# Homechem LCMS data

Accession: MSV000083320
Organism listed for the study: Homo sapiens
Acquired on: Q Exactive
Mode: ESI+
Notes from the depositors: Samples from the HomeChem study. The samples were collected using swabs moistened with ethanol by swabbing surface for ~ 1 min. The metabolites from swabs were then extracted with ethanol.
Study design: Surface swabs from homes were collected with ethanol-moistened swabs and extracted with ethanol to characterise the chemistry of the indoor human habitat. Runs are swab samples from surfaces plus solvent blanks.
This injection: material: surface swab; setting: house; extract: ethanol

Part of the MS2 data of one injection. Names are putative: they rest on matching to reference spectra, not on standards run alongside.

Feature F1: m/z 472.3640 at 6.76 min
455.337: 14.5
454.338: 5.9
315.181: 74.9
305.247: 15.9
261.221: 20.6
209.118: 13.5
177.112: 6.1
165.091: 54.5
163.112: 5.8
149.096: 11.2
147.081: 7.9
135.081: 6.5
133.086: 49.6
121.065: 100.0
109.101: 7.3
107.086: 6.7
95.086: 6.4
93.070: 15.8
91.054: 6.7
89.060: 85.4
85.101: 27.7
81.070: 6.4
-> The ion is C26H50NO6+. Class: Benzene and substituted derivatives.
Assigned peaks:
- 455.337 = C26H47O6+ (loss of NH3)
- 315.181 = C16H27O6+ (loss of C10H23N)
- 209.118 = C12H17O3+
- 165.091 = C10H13O2+
- 163.112 = C11H15O+
- 147.081 = C10H11O+
- 121.065 = C8H9O+
- 109.101 = C8H13+
- 107.086 = C8H11+
- 95.086 = C7H11+
- 93.070 = C7H9+
- 91.054 = C7H7+
- 85.101 = C6H13+
- 81.070 = C6H9+

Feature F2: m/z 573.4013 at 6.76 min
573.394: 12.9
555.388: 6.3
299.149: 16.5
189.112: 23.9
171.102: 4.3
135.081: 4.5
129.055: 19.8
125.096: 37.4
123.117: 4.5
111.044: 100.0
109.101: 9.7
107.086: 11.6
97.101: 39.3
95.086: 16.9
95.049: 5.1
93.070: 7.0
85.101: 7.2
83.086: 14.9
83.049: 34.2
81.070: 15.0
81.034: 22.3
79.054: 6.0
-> C31H57O9+; most likely C31H56O9 as [M+H]+. No structure assigned.
Assigned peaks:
- 573.394 = C31H57O9+ precursor
- 555.388 = C31H55O8+ (loss of H2O)
- 299.149 = C15H23O6+
- 189.112 = C9H17O4+
- 171.102 = C9H15O3+
- 129.055 = C6H9O3+
- 123.117 = C9H15+
- 111.044 = C6H7O2+
- 109.101 = C8H13+
- 107.086 = C8H11+
- 97.101 = C7H13+
- 95.086 = C7H11+
- 95.049 = C6H7O+
- 93.070 = C7H9+
- 85.101 = C6H13+
- 83.086 = C6H11+
- 83.049 = C5H7O+
- 81.070 = C6H9+
- 81.034 = C5H5O+
- 79.054 = C6H7+

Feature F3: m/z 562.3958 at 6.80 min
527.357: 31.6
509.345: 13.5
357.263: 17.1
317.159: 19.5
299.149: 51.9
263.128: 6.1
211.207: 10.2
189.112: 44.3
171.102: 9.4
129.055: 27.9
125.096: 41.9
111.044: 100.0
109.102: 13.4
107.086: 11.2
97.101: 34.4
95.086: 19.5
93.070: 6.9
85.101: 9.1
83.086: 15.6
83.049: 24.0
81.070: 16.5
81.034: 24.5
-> C29H56NO9+; most likely C29H52O9 as [M+NH4]+. No structure assigned.
Assigned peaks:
- 527.357 = C29H51O8+ (loss of H2O + NH3)
- 357.263 = C20H37O5+
- 317.159 = C15H25O7+
- 299.149 = C15H23O6+
- 263.128 = C15H19O4+
- 189.112 = C9H17O4+
- 171.102 = C9H15O3+
- 129.055 = C6H9O3+
- 111.044 = C6H7O2+
- 109.102 = C8H13+
- 107.086 = C8H11+
- 97.101 = C7H13+
- 95.086 = C7H11+
- 93.070 = C7H9+
- 85.101 = C6H13+
- 83.086 = C6H11+
- 83.049 = C5H7O+
- 81.070 = C6H9+
- 81.034 = C5H5O+

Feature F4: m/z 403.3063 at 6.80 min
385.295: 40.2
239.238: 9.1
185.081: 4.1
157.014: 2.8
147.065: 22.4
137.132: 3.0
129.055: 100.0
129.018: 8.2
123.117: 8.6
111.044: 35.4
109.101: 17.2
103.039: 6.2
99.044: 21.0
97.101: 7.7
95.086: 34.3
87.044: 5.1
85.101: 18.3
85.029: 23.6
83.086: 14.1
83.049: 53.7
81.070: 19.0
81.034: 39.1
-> C22H43O6+; most likely C22H42O6 as [M+H]+. No structure assigned.
Assigned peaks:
- 385.295 = C22H41O5+ (loss of H2O)
- 239.238 = C16H31O+ (loss of C6H12O5)
- 185.081 = C9H13O4+
- 147.065 = C6H11O4+
- 129.055 = C6H9O3+
- 129.018 = C5H5O4+
- 123.117 = C9H15+
- 111.044 = C6H7O2+
- 109.101 = C8H13+
- 103.039 = C4H7O3+
- 99.044 = C5H7O2+
- 97.101 = C7H13+
- 95.086 = C7H11+
- 87.044 = C4H7O2+
- 85.101 = C6H13+
- 85.029 = C4H5O2+
- 83.086 = C6H11+
- 83.049 = C5H7O+
- 81.070 = C6H9+
- 81.034 = C5H5O+
Structure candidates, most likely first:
- Span 40, CCCCCCCCCCCCCCCC(=O)OCC(O)C1OCC(O)C1O as [M+H]+: 0.28
- CCCCCCCCCCCCCCCC(=O)OC(CO)C(O)C(O)C(O)CO as [M+H-H2O]+: 0.18
- CCCCCCCCCCCCCCCC(=O)OC(C(O)CO)C(O)C(O)CO as [M+H-H2O]+: 0.18
- 2,3,4,5,6-pentahydroxyhexyl hexadecanoate, CCCCCCCCCCCCCCCC(=O)OCC(O)C(O)C(O)C(O)CO as [M+H-H2O]+: 0.10
- other: 0.26

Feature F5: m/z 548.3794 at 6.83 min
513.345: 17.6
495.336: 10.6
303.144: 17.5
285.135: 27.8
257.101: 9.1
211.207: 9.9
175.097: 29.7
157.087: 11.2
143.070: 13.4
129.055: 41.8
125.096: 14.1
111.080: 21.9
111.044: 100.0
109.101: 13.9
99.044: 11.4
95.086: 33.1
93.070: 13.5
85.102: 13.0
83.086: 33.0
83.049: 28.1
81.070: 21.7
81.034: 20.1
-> C28H54NO9+; most likely C28H50O9 as [M+NH4]+. No structure assigned.
Assigned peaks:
- 303.144 = C14H23O7+
- 175.097 = C8H15O4+
- 157.087 = C8H13O3+
- 143.070 = C7H11O3+
- 129.055 = C6H9O3+
- 111.080 = C7H11O+
- 111.044 = C6H7O2+
- 109.101 = C8H13+
- 99.044 = C5H7O2+
- 95.086 = C7H11+
- 93.070 = C7H9+
- 85.102 = C6H13+
- 83.086 = C6H11+
- 83.049 = C5H7O+
- 81.070 = C6H9+
- 81.034 = C5H5O+

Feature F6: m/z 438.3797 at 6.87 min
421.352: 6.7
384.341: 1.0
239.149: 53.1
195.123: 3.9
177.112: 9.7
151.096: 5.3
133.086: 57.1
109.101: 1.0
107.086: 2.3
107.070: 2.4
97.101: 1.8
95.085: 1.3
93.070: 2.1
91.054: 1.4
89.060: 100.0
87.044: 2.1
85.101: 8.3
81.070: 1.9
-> C23H52NO6+; most likely C23H48O6 as [M+NH4]+. No structure assigned. Class: Organooxygen compounds.
Assigned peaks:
- 421.352 = C23H49O6+ (loss of NH3)
- 239.149 = C10H23O6+ (loss of C13H29N)
- 151.096 = C6H15O4+
- 85.101 = C6H13+
Structure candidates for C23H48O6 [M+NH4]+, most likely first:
- 2-[2-[2-[2-(2-tridecoxyethoxy)ethoxy]ethoxy]ethoxy]ethanol, CCCCCCCCCCCCCOCCOCCOCCOCCOCCO: 0.22
- CCCCCCCCCCCC(C)OCCOCCOCCOCCOCCO (in silico): 0.05
- other: 0.73

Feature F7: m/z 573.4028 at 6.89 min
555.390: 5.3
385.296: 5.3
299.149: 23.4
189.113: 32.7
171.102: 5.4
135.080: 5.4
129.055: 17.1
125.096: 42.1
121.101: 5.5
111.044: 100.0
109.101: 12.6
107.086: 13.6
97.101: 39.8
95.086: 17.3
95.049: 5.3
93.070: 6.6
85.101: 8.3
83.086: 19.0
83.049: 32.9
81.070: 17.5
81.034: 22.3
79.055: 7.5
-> C31H57O9+; most likely C31H56O9 as [M+H]+. No structure assigned.
Assigned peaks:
- 555.390 = C31H55O8+ (loss of H2O)
- 385.296 = C22H41O5+ (loss of C9H16O4)
- 299.149 = C15H23O6+
- 189.113 = C9H17O4+
- 171.102 = C9H15O3+
- 129.055 = C6H9O3+
- 111.044 = C6H7O2+
- 109.101 = C8H13+
- 107.086 = C8H11+
- 97.101 = C7H13+
- 95.086 = C7H11+
- 95.049 = C6H7O+
- 93.070 = C7H9+
- 85.101 = C6H13+
- 83.086 = C6H11+
- 83.049 = C5H7O+
- 81.070 = C6H9+
- 81.034 = C5H5O+
- 79.055 = C6H7+

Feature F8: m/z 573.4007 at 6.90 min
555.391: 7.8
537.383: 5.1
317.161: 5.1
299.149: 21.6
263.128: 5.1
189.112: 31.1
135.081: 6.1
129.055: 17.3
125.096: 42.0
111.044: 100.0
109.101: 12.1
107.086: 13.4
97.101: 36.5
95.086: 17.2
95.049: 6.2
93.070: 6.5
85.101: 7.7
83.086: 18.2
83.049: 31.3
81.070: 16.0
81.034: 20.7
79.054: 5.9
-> C31H57O9+; most likely C31H56O9 as [M+H]+. No structure assigned.
Assigned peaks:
- 555.391 = C31H55O8+ (loss of H2O)
- 299.149 = C15H23O6+
- 263.128 = C15H19O4+
- 189.112 = C9H17O4+
- 129.055 = C6H9O3+
- 111.044 = C6H7O2+
- 109.101 = C8H13+
- 107.086 = C8H11+
- 97.101 = C7H13+
- 95.086 = C7H11+
- 95.049 = C6H7O+
- 93.070 = C7H9+
- 85.101 = C6H13+
- 83.086 = C6H11+
- 83.049 = C5H7O+
- 81.070 = C6H9+
- 81.034 = C5H5O+
- 79.054 = C6H7+

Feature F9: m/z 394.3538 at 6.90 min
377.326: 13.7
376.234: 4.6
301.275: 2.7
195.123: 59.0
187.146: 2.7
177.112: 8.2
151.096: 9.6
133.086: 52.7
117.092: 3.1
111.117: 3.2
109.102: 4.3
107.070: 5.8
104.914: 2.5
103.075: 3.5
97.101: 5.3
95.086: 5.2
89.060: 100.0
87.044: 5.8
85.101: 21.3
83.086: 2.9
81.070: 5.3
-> C21H48NO5+; most likely C21H44O5 as [M+NH4]+. No structure assigned. Class: Organooxygen compounds.
Assigned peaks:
- 377.326 = C21H45O5+ (loss of NH3)
- 195.123 = C8H19O5+ (loss of C13H29N)
- 151.096 = C6H15O4+
- 109.102 = C8H13+
- 107.070 = C4H11O3+
- 97.101 = C7H13+
- 95.086 = C7H11+
- 87.044 = C4H7O2+
- 85.101 = C6H13+
- 81.070 = C6H9+
Structure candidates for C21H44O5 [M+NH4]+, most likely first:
- 2-[2-[2-(2-tridecoxyethoxy)ethoxy]ethoxy]ethanol, CCCCCCCCCCCCCOCCOCCOCCOCCO: 0.13
- 2-[2-[2-(2-tridecan-7-yloxyethoxy)ethoxy]ethoxy]ethanol, CCCCCCC(CCCCCC)OCCOCCOCCOCCO: 0.06
- CCCCCCCCCCCC(C)OCCOCCOCCOCCO (in silico): 0.04
- other: 0.77

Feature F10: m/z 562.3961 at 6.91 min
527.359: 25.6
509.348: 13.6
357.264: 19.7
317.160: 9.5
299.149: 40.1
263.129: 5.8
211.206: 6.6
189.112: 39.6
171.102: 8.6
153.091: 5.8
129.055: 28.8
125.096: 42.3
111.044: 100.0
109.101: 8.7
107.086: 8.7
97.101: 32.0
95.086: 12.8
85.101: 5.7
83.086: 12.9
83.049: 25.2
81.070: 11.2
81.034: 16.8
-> C29H56NO9+; most likely C29H52O9 as [M+NH4]+. No structure assigned.
Assigned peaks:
- 527.359 = C29H51O8+ (loss of H2O + NH3)
- 509.348 = C29H49O7+ (loss of 2 H2O + NH3)
- 357.264 = C20H37O5+
- 317.160 = C15H25O7+
- 299.149 = C15H23O6+
- 263.129 = C15H19O4+
- 211.206 = C14H27O+
- 189.112 = C9H17O4+
- 171.102 = C9H15O3+
- 153.091 = C9H13O2+
- 129.055 = C6H9O3+
- 111.044 = C6H7O2+
- 109.101 = C8H13+
- 107.086 = C8H11+
- 97.101 = C7H13+
- 95.086 = C7H11+
- 85.101 = C6H13+
- 83.086 = C6H11+
- 83.049 = C5H7O+
- 81.070 = C6H9+
- 81.034 = C5H5O+

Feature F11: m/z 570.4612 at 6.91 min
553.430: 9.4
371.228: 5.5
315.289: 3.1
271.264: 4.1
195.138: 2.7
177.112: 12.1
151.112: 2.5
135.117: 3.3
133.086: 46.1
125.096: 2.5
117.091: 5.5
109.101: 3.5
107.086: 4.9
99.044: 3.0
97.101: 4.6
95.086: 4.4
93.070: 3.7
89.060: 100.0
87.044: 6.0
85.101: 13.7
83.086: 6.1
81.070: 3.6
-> C29H64NO9+; most likely C29H60O9 as [M+NH4]+. No structure assigned. Class: Organooxygen compounds.
Assigned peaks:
- 553.430 = C29H61O9+ (loss of NH3)
- 371.228 = C16H35O9+ (loss of C13H29N)
- 271.264 = C17H35O2+
- 177.112 = C8H17O4+
- 117.091 = C6H13O2+
- 107.086 = C8H11+
- 97.101 = C7H13+
- 95.086 = C7H11+
- 89.060 = C4H9O2+
- 87.044 = C4H7O2+
- 85.101 = C6H13+
- 83.086 = C6H11+
Structure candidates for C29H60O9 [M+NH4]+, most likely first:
- CCCCCCCCCCCCCOCCOCCOCCOCCOCCOCCOCCOCCO: 0.30
- CC(C)CCCCCCCCCCOCCOCCOCCOCCOCCOCCOCCOCCO: 0.07
- other: 0.63

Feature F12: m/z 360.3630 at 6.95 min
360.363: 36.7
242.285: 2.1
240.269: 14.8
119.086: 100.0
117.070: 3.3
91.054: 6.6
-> The ion is C25H46N+. Class: Benzene and substituted derivatives.
Assigned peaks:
- 360.363 = C25H46N+ precursor
- 240.269 = C16H34N+ (loss of C9H12)
- 119.086 = C9H11+
- 91.054 = C7H7+

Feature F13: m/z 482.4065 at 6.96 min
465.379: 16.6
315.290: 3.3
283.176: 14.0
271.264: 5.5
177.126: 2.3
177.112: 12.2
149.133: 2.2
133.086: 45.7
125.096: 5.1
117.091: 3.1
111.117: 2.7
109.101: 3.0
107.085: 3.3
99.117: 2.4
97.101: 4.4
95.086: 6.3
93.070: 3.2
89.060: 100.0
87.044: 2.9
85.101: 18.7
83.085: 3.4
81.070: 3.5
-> C25H56NO7+; most likely C25H52O7 as [M+NH4]+. No structure assigned. Class: Organooxygen compounds.
Assigned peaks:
- 465.379 = C25H53O7+ (loss of NH3)
- 283.176 = C12H27O7+ (loss of C13H29N)
- 97.101 = C7H13+
- 95.086 = C7H11+
- 85.101 = C6H13+
Structure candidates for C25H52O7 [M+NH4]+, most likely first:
- CCCCCCCCCCCCCOCCOCCOCCOCCOCCOCCO: 0.30
- CC(C)CCCCCCCCCCOCCOCCOCCOCCOCCOCCO: 0.09
- other: 0.61

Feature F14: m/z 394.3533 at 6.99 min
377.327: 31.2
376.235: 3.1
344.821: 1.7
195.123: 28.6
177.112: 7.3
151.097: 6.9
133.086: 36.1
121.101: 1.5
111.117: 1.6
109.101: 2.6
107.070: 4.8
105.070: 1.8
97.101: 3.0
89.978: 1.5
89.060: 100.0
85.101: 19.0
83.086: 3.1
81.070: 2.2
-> C21H48NO5+; most likely C21H44O5 as [M+NH4]+. No structure assigned. Class: Organooxygen compounds.
Assigned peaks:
- 377.327 = C21H45O5+ (loss of NH3)
- 195.123 = C8H19O5+ (loss of C13H29N)
- 151.097 = C6H15O4+
- 107.070 = C4H11O3+
- 85.101 = C6H13+
Structure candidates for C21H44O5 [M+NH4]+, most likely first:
- 2-[2-[2-(2-tridecoxyethoxy)ethoxy]ethoxy]ethanol, CCCCCCCCCCCCCOCCOCCOCCOCCO: 0.13
- 2-[2-[2-(2-tridecan-7-yloxyethoxy)ethoxy]ethoxy]ethanol, CCCCCCC(CCCCCC)OCCOCCOCCOCCO: 0.06
- CCCCCCCCCCCC(C)OCCOCCOCCOCCO (in silico): 0.04
- other: 0.77

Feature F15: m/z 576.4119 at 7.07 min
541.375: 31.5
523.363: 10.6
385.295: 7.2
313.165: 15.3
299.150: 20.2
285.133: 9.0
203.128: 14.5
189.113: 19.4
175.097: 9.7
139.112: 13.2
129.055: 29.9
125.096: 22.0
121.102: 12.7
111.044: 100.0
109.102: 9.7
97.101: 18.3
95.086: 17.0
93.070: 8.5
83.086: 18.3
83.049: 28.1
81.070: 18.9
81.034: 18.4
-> C30H58NO9+; most likely C30H54O9 as [M+NH4]+. No structure assigned.
Assigned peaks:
- 541.375 = C30H53O8+ (loss of H2O + NH3)
- 523.363 = C30H51O7+ (loss of 2 H2O + NH3)
- 385.295 = C22H41O5+ (loss of C8H17NO4)
- 313.165 = C16H25O6+
- 299.150 = C15H23O6+
- 285.133 = C14H21O6+
- 203.128 = C10H19O4+
- 189.113 = C9H17O4+
- 175.097 = C8H15O4+
- 139.112 = C9H15O+
- 129.055 = C6H9O3+
- 111.044 = C6H7O2+
- 109.102 = C8H13+
- 97.101 = C7H13+
- 95.086 = C7H11+
- 93.070 = C7H9+
- 83.086 = C6H11+
- 83.049 = C5H7O+
- 81.070 = C6H9+
- 81.034 = C5H5O+

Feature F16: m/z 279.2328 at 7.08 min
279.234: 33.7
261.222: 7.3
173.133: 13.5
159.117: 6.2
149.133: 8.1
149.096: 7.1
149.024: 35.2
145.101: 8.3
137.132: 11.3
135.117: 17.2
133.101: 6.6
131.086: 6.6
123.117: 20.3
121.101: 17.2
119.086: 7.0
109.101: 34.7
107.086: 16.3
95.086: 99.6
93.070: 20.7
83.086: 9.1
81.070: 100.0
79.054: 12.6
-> FA 18:3, C18H30O2, [M+H]+ (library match). Belongs to fatty acid.
Assigned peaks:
- 279.234 = C18H31O2+ precursor
- 261.222 = C18H29O+ (loss of H2O)
- 149.133 = C11H17+ (loss of C7H14O2)
- 145.101 = C11H13+ (loss of C7H18O2)
- 137.132 = C10H17+ (loss of C8H14O2)
- 135.117 = C10H15+ (loss of C8H16O2)
- 131.086 = C10H11+ (loss of C8H20O2)
- 123.117 = C9H15+ (loss of C9H16O2)
- 119.086 = C9H11+ (loss of C9H20O2)
- 109.101 = C8H13+ (loss of C10H18O2)
- 107.086 = C8H11+ (loss of C10H20O2)
- 95.086 = C7H11+ (loss of C11H20O2)
- 93.070 = C7H9+ (loss of C11H22O2)
- 83.086 = C6H11+ (loss of C12H20O2)
- 81.070 = C6H9+ (loss of C12H22O2)
- 79.054 = C6H7+

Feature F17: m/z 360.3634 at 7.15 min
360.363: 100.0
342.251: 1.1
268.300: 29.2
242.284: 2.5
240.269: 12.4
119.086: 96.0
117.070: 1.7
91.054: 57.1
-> The ion is C25H46N+. Class: Benzene and substituted derivatives.
Assigned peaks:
- 360.363 = C25H46N+ precursor
- 268.300 = C18H38N+ (loss of C7H8)
- 240.269 = C16H34N+ (loss of C9H12)
- 119.086 = C9H11+
- 91.054 = C7H7+

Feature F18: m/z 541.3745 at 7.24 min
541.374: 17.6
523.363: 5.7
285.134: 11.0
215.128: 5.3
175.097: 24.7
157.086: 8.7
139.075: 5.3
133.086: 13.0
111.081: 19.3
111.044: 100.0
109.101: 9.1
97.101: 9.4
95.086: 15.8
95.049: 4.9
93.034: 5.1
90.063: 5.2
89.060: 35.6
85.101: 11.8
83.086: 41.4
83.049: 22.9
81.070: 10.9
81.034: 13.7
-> Best ion formula, uncertain: C30H53O8+. Another ion of the same compound would help confirm this.
Assigned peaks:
- 541.374 = C30H53O8+ precursor
- 523.363 = C30H51O7+ (loss of H2O)
- 285.134 = C14H21O6+
- 215.128 = C11H19O4+
- 175.097 = C8H15O4+
- 157.086 = C8H13O3+
- 139.075 = C8H11O2+
- 111.081 = C7H11O+
- 111.044 = C6H7O2+
- 109.101 = C8H13+
- 97.101 = C7H13+
- 95.086 = C7H11+
- 95.049 = C6H7O+
- 93.034 = C6H5O+
- 85.101 = C6H13+
- 83.086 = C6H11+
- 83.049 = C5H7O+
- 81.070 = C6H9+
- 81.034 = C5H5O+

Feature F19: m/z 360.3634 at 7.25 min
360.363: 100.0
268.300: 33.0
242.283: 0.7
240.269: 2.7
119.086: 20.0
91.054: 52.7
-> [M]+ of C25H46N: Cetalkonium, CCCCCCCCCCCCCCCC[N+](C)(C)Cc1ccccc1, or an isomer much like it. Class: Benzene and substituted derivatives.
Assigned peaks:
- 360.363 = C25H46N+ precursor
- 268.300 = C18H38N+ (loss of C7H8)
- 240.269 = C16H34N+ (loss of C9H12)
- 119.086 = C9H11+
- 91.054 = C7H7+
Structure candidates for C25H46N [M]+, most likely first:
- Cetalkonium, CCCCCCCCCCCCCCCC[N+](C)(C)Cc1ccccc1: 0.97
- other: 0.03

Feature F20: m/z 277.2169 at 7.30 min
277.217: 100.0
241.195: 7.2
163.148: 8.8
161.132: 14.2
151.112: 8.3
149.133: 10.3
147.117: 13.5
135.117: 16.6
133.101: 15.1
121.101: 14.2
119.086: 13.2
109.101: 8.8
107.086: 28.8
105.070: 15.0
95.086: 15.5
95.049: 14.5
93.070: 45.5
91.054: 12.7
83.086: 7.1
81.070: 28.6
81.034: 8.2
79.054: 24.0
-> The ion is C18H29O2+.
Assigned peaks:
- 277.217 = C18H29O2+ precursor
- 241.195 = C18H25+ (loss of 2 H2O)
- 163.148 = C12H19+ (loss of C6H10O2)
- 161.132 = C12H17+ (loss of C6H12O2)
- 151.112 = C10H15O+ (loss of C8H14O)
- 149.133 = C11H17+ (loss of C7H12O2)
- 147.117 = C11H15+ (loss of C7H14O2)
- 135.117 = C10H15+ (loss of C8H14O2)
- 119.086 = C9H11+ (loss of C9H18O2)
- 109.101 = C8H13+ (loss of C10H16O2)
- 107.086 = C8H11+ (loss of C10H18O2)
- 105.070 = C8H9+ (loss of C10H20O2)
- 95.086 = C7H11+ (loss of C11H18O2)
- 95.049 = C6H7O+ (loss of C12H22O)
- 93.070 = C7H9+ (loss of C11H20O2)
- 91.054 = C7H7+ (loss of C11H22O2)
- 83.086 = C6H11+ (loss of C12H18O2)
- 81.070 = C6H9+ (loss of C12H20O2)
- 81.034 = C5H5O+ (loss of C13H24O)
- 79.054 = C6H7+ (loss of C12H22O2)
